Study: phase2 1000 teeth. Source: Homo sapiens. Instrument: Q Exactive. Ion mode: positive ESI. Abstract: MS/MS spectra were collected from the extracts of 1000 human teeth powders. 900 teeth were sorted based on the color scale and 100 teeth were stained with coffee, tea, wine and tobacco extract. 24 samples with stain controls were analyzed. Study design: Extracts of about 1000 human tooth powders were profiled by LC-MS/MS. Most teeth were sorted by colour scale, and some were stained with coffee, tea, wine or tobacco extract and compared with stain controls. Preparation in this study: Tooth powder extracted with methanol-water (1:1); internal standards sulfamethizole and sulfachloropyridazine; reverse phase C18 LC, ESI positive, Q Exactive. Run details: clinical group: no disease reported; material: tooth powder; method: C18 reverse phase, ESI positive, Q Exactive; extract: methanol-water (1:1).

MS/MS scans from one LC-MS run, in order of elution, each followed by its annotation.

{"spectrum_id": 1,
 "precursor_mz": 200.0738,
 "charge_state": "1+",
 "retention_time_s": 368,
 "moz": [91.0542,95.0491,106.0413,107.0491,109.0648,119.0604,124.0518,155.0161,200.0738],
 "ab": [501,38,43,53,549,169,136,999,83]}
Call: Composition C9H14NO2S+; not identified further. Estimated probability 1.00.
Peak formulas, by exact mass: 91.0542 = C7H7+; 107.0491 = C7H7O+ loss of C2H7NOS; 109.0648 = C7H9O+ loss of C2H5NOS; 124.0518 = C7H8O2+•; 155.0161 = C7H7O2S+ loss of C2H7N; 200.0738 = C9H14NO2S+ precursor

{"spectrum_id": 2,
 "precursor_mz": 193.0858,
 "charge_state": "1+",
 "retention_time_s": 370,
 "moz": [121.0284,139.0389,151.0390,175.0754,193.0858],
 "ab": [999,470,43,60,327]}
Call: Composition C11H13O3+; not identified further. Estimated probability 1.00.
Peak formulas, by exact mass: 121.0284 = C7H5O2+ loss of C4H8O; 139.0389 = C7H7O3+ loss of C4H6; 151.0390 = C8H7O3+ loss of C3H6; 175.0754 = C11H11O2+ loss of H2O; 193.0858 = C11H13O3+ precursor

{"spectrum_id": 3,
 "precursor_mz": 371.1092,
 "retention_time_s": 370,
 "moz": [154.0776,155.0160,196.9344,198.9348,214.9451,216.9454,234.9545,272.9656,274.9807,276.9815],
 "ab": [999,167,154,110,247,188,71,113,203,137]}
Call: No annotation.

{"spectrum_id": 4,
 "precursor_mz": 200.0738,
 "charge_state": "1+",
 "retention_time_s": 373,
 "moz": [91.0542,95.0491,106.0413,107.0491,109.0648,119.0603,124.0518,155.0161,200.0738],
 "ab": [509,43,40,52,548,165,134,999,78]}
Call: Composition C9H14NO2S+; not identified further. Likely class: Benzene and substituted derivatives. Estimated probability 1.00.
Peak formulas, by exact mass: 91.0542 = C7H7+; 95.0491 = C6H7O+; 107.0491 = C7H7O+ loss of C2H7NOS; 109.0648 = C7H9O+ loss of C2H5NOS; 124.0518 = C7H8O2+•; 155.0161 = C7H7O2S+ loss of C2H7N; 200.0738 = C9H14NO2S+ precursor

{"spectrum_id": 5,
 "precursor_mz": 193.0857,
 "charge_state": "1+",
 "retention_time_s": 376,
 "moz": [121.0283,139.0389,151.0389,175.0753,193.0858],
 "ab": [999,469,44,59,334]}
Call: Composition C11H13O3+; not identified further. Estimated probability 1.00.
Peak formulas, by exact mass: 121.0283 = C7H5O2+ loss of C4H8O; 139.0389 = C7H7O3+ loss of C4H6; 151.0389 = C8H7O3+ loss of C3H6; 175.0753 = C11H11O2+ loss of H2O; 193.0858 = C11H13O3+ precursor

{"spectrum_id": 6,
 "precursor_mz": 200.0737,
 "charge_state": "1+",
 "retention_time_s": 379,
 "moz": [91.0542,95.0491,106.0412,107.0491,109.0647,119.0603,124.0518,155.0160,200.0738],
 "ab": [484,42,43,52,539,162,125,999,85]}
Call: Composition C9H14NO2S+; not identified further. Estimated probability 1.00.
Peak formulas, by exact mass: 91.0542 = C7H7+; 95.0491 = C6H7O+; 107.0491 = C7H7O+ loss of C2H7NOS; 109.0647 = C7H9O+ loss of C2H5NOS; 124.0518 = C7H8O2+•; 155.0160 = C7H7O2S+ loss of C2H7N; 200.0738 = C9H14NO2S+ precursor

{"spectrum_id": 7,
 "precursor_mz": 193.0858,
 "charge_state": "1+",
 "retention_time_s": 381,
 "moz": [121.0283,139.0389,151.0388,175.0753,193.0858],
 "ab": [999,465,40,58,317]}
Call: Composition C11H13O3+; not identified further. Estimated probability 1.00.
Peak formulas, by exact mass: 121.0283 = C7H5O2+ loss of C4H8O; 139.0389 = C7H7O3+ loss of C4H6; 175.0753 = C11H11O2+ loss of H2O; 193.0858 = C11H13O3+ precursor

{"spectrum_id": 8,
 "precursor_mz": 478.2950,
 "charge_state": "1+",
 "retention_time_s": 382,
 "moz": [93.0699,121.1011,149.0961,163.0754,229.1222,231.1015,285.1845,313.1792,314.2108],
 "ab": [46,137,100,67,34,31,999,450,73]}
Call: Ion C30H40NO4+; neutral C30H39NO4, RDBE 12; structure open.
Peak formulas, by exact mass: 93.0699 = C7H9+; 121.1011 = C9H13+; 149.0961 = C10H13O+; 163.0754 = C10H11O2+; 285.1845 = C19H25O2+; 313.1792 = C20H25O3+; 314.2108 = C20H28NO2+

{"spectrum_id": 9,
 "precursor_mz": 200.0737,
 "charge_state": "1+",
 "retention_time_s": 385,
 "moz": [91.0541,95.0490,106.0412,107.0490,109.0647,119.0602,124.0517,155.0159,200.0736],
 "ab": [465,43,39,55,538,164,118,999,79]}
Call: Composition C9H14NO2S+; not identified further. Likely class: Benzene and substituted derivatives. Estimated probability 1.00.
Peak formulas, by exact mass: 91.0541 = C7H7+; 95.0490 = C6H7O+; 107.0490 = C7H7O+ loss of C2H7NOS; 109.0647 = C7H9O+ loss of C2H5NOS; 124.0517 = C7H8O2+•; 155.0159 = C7H7O2S+ loss of C2H7N; 200.0736 = C9H14NO2S+ precursor

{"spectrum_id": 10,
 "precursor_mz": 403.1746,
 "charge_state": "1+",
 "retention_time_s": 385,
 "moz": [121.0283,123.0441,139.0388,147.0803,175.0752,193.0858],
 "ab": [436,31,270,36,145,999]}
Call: Ion C22H27O7+, likely [M+H]+ of C22H26O7; structure open. Estimated probability 0.89.
Peak formulas, by exact mass: 121.0283 = C7H5O2+; 139.0388 = C7H7O3+; 175.0752 = C11H11O2+; 193.0858 = C11H13O3+

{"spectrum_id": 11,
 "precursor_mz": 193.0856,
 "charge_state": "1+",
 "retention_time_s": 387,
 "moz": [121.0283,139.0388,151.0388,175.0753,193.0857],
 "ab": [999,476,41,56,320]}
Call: Composition C11H13O3+; not identified further. Estimated probability 1.00.
Peak formulas, by exact mass: 121.0283 = C7H5O2+ loss of C4H8O; 139.0388 = C7H7O3+ loss of C4H6; 151.0388 = C8H7O3+ loss of C3H6; 175.0753 = C11H11O2+ loss of H2O; 193.0857 = C11H13O3+ precursor

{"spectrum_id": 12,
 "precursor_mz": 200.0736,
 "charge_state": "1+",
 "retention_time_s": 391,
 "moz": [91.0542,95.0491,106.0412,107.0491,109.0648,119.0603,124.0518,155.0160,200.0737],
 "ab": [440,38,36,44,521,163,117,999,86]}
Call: Composition C9H14NO2S+; not identified further. Likely class: Benzene and substituted derivatives. Estimated probability 1.00.
Peak formulas, by exact mass: 91.0542 = C7H7+; 107.0491 = C7H7O+ loss of C2H7NOS; 109.0648 = C7H9O+ loss of C2H5NOS; 124.0518 = C7H8O2+•; 155.0160 = C7H7O2S+ loss of C2H7N; 200.0737 = C9H14NO2S+ precursor
